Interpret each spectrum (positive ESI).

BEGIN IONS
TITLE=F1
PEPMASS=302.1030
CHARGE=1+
95.028 1
170.063 2
171.061 2
183.069 2
198.058 3
212.072 3 C13H10NO2+ (loss of C3H6O3)
226.051 5 C13H8NO3+ (loss of C3H8O2)
241.075 24
242.047 3 C13H8NO4+ (loss of C3H8O)
242.078 4
243.049 1
244.060 2 C13H10NO4+ (loss of C3H6O)
259.103 1
268.071 2
269.069 14
270.076 2 C15H12NO4+ (loss of CH4O)
272.056 10 C14H10NO5+ (loss of C2H6)
287.079 32
288.086 5 C15H14NO5+ (loss of CH2)
302.103 100 precursor
END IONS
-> C16H16NO5+; most likely C16H15NO5 as [M+H]+. No structure assigned. Class: Quinolines and derivatives. Retention 4.4 min.
Structure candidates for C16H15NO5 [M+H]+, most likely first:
  Citpressine I, COc1cc(O)c2c(=O)c3ccc(O)c(OC)c3n(C)c2c1: 15%
  grandisine I, COc1cc(O)c2c(=O)c3ccc(OC)c(O)c3n(C)c2c1: 5%
  other: 80%

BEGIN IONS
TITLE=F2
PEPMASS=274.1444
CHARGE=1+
172.075 5 C11H10NO+
224.106 13 C15H14NO+ (loss of CH6O2)
225.110 6
226.086 23 C14H12NO2+ (loss of C2H8O)
241.110 5
256.135 100 C16H18NO2+ (loss of H2O)
257.137 18
274.145 12 precursor
END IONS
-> C16H20NO3+; most likely C16H19NO3 as [M+H]+. No structure assigned. Class: Quinolines and derivatives. Retention 4.4 min.
Structure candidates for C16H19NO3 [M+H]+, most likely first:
  COc1c(C=CC(C)(C)O)c(=O)n(C)c2ccccc12: 45%
  other: 55%

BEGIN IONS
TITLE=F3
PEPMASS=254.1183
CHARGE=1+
105.034 75 C7H5O+
106.036 5
254.118 100 precursor
END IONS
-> Ion formula C16H16NO2+; adduct and structure open. Retention 4.5 min.

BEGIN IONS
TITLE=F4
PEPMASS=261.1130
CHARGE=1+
87.898 2
117.037 1
131.048 1 C9H7O+
145.064 2 C10H9O+
160.052 2
161.061 14 C10H9O2+
161.129 1
161.815 2
162.065 1
172.080 1
173.083 1
175.036 2
187.046 2
187.074 2 C12H11O2+ (loss of C3H6O2)
189.055 22 C11H9O3+ (loss of C4H8O)
190.063 14
191.070 1 C11H11O3+ (loss of C4H6O)
203.075 5
216.072 1
217.088 4 C13H13O3+ (loss of C2H4O)
228.073 3
229.049 6
230.056 4
241.101 1
245.086 2
246.094 1
259.089 3
261.113 100 precursor
END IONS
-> C15H17O4+; most likely C15H16O4 as [M+H]+. No structure assigned. Retention 4.6 min.

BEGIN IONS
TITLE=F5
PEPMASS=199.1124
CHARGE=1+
107.049 3 C7H7O+ (loss of C7H8)
115.056 3
128.062 7
129.071 15 C10H9+ (loss of C4H6O)
141.069 8 C11H9+ (loss of C3H6O)
143.087 7 C11H11+ (loss of C3H4O)
145.067 7
153.068 4
155.062 3
155.083 2
156.093 3
157.066 37 C11H9O+ (loss of C3H6)
157.097 1
158.073 13
159.079 2
165.071 7 C13H9+ (loss of CH6O)
166.077 4
169.032 3
169.066 13 C12H9O+ (loss of C2H6)
170.073 7
171.081 14 C12H11O+ (loss of C2H4)
171.115 6
174.975 5
176.985 3
183.077 7
184.088 21
185.092 8
199.112 100 precursor
END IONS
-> Ion formula C14H15O+; adduct and structure open. Retention 4.6 min.

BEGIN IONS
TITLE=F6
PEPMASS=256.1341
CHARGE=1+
105.034 77 C7H5O+
105.071 9 C8H9+
131.052 4
135.080 100 C9H11O+
136.085 6
203.039 5
205.050 27
213.059 5
217.046 5
227.071 11
229.054 10
256.134 92 precursor
END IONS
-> Ion formula C16H18NO2+; adduct and structure open. Class: Benzene and substituted derivatives. Retention 4.6 min.

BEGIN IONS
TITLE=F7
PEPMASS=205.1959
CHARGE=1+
81.068 7
95.075 11
97.960 10
107.085 10 C8H11+ (loss of C7H14)
123.118 100 C9H15+ (loss of C6H10)
124.898 5
131.002 8
135.117 39 C10H15+ (loss of C5H10)
136.122 4
143.105 6
147.033 8
149.133 87 C11H17+ (loss of C4H8)
150.137 11
161.048 6
170.030 13
171.045 13
173.038 13
179.050 19
180.057 12
189.050 15
191.058 56
205.193 73 precursor
END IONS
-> Ion formula C15H25+; adduct and structure open. Retention 4.7 min.

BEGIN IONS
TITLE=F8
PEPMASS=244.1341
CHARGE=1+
134.061 12 C8H8NO+
188.071 100 C11H10NO2+ (loss of C4H8)
189.075 10
244.134 94 precursor
END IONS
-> C15H18NO2+; most likely C15H17NO2 as [M+H]+. No structure assigned. Class: Quinolines and derivatives. Retention 4.9 min.
Structure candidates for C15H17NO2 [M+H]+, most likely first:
  Cn1c(=O)c2c(c3ccccc31)OC(C)(C)CC2: 20%
  other: 80%

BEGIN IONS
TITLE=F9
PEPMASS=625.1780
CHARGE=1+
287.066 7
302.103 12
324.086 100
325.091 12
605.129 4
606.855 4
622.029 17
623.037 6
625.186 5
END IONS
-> Ion formula C32H30N2NaO10+; adduct and structure open. Retention 4.9 min.

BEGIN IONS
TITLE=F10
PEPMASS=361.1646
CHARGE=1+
121.071 5
141.916 6
163.087 5
177.061 8
200.051 6
205.050 11 C11H9O4+
215.070 7 C13H11O3+
217.046 12
231.031 15 C12H7O5+
233.045 86 C12H9O5+
234.049 10
247.061 43 C13H11O5+
247.132 5 C15H19O3+
253.080 6
259.056 7
259.093 22
270.095 6
273.113 16 C16H17O4+ (loss of C4H8O2)
274.111 12
289.070 7 C15H13O6+ (loss of C5H12)
289.108 100 C16H17O5+ (loss of C4H8O)
290.112 7
309.092 5
315.159 30 C19H23O4+ (loss of CH2O2)
323.331 6
331.135 5
353.415 5
361.162 44 precursor
END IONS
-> C20H25O6+; most likely C20H24O6 as [M+H]+. No structure assigned. Retention 5.0 min.

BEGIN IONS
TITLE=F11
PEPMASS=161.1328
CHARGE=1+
81.070 18 C6H9+ (loss of C6H8)
91.054 3 C7H7+ (loss of C5H10)
105.069 26 C8H9+ (loss of C4H8)
119.087 13 C9H11+ (loss of C3H6)
120.089 5
124.016 4
131.977 5
132.902 8
145.102 4 C11H13+ (loss of CH4)
154.992 4
161.132 100 precursor
END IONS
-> Ion formula C12H17+; adduct and structure open. Retention 5.0 min.

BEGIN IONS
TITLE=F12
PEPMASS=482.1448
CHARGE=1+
201.044 9
244.062 53 C13H10NO4+
245.066 10
272.056 100 C14H10NO5+
273.058 26
464.137 10 C25H22NO8+ (loss of H2O)
482.145 99 precursor
END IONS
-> C25H24NO9+; most likely C25H23NO9 as [M+H]+. No structure assigned. Class: Benzodioxanes. Retention 5.2 min.

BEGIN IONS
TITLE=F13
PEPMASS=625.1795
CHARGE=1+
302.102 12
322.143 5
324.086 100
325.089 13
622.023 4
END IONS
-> Ion formula C32H30N2NaO10+; adduct and structure open. Class: Quinolines and derivatives. Retention 5.3 min.

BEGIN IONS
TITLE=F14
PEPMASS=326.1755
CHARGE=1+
105.034 84 C7H5O+
106.036 9
121.065 27 C8H9O+
145.063 6
187.111 67 C13H15O+
205.122 25 C13H17O2+
239.069 5 C15H11O3+ (loss of C5H13N)
308.166 100 C20H22NO2+ (loss of H2O)
309.169 14
326.174 41 precursor
END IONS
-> C20H24NO3+; most likely C20H23NO3 as [M+H]+. No structure assigned. Retention 5.4 min.

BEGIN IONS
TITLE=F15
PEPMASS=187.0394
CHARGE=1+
115.054 2 C9H7+ (loss of C2O3)
131.049 26 C9H7O+ (loss of C2O2)
132.052 3
143.048 4
145.067 1
159.045 7 C10H7O2+ (loss of CO)
171.044 2
187.040 100 precursor
END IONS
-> Ion formula C11H7O3+; adduct and structure open. Class: Coumarins and derivatives. Retention 5.5 min.

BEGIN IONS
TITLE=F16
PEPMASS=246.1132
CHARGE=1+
131.049 4 C9H7O+
175.041 18
187.040 10 C11H7O3+ (loss of C3H9N)
229.087 100 C14H13O3+ (loss of NH3)
230.093 14
END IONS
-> Ion formula C14H16NO3+; adduct and structure open. Class: Coumarins and derivatives. Retention 5.5 min.

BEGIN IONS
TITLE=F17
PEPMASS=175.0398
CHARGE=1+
91.053 5 C7H7+ (loss of C3O3)
119.049 3 C8H7O+ (loss of C2O2)
147.043 23 C9H7O2+ (loss of CO)
148.050 1
161.036 4
170.045 4
175.040 100 precursor
END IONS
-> Ion formula C10H7O3+; adduct and structure open. Retention 5.5 min.

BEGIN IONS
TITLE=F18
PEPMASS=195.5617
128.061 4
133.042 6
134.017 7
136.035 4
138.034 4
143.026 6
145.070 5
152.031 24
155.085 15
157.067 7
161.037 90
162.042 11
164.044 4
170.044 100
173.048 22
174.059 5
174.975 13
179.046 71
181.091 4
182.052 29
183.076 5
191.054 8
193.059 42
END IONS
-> No confident match or formula. Retention 5.7 min.

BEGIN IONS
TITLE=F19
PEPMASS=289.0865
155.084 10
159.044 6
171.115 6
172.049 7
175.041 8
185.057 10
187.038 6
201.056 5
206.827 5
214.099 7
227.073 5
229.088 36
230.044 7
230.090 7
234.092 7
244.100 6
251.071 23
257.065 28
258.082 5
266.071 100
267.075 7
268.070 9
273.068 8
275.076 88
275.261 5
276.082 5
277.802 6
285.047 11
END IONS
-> Not annotated. Retention 5.7 min.

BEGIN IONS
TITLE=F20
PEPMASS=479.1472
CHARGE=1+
229.085 5
251.069 100
252.074 14
269.079 34
270.083 5
292.091 5
371.102 8 C25H16NaO2+
477.189 67
END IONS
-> Ion formula C28H24NaO6+; adduct and structure open. Retention 5.7 min.

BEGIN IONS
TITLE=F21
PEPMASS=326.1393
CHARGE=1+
196.072 4
200.069 6 C12H10NO2+
224.066 3
227.065 6
228.065 15 C13H10NO3+ (loss of C6H10O)
242.082 14 C14H12NO3+ (loss of C5H8O)
243.097 9
245.084 3
256.065 4
259.100 6
268.063 15 C15H10NO4+ (loss of C4H10)
270.076 64 C15H12NO4+ (loss of C4H8)
271.089 5
272.104 3
274.077 3
281.080 5 C17H13O4+ (loss of C2H7N)
290.083 15
311.120 4
326.140 100 precursor
END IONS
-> C19H20NO4+; most likely C19H19NO4 as [M+H]+. No structure assigned. Retention 5.7 min.
Structure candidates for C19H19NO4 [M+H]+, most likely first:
  Glycocitrine-I, CC(C)=CCc1c(O)cc(O)c2c(=O)c3cccc(O)c3n(C)c12: 6%
  Buxifoliadine C, COc1cc2[nH]c3c(O)cccc3c(=O)c2c(O)c1CC=C(C)C: 5%
  other: 89%

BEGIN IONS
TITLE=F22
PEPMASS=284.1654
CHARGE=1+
155.076 6
168.080 22 C12H10N+
180.082 18 C13H10N+
181.088 66
182.100 5
184.108 5
194.096 7 C14H12N+ (loss of C4H10O2)
195.104 11
196.113 65 C14H14N+ (loss of C4H8O2)
197.108 7
209.083 8
210.123 4
224.108 25 C15H14NO+ (loss of C3H8O)
225.115 11
238.161 16 C17H20N+ (loss of CH2O2)
243.084 4
248.147 5
266.154 100 C18H20NO+ (loss of H2O)
267.161 14
273.072 4
284.167 17 precursor
END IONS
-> C18H22NO2+; most likely C18H21NO2 as [M+H]+. No structure assigned. Retention 5.7 min.

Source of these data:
Source: Citrus sinensis
MS platform: maXis 4G
Preparation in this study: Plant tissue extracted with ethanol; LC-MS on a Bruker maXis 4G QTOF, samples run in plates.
Run details: hlb disease rating: 1; genotype: rootstock: Swingle; material: Roots; strain: Hamlin
Title: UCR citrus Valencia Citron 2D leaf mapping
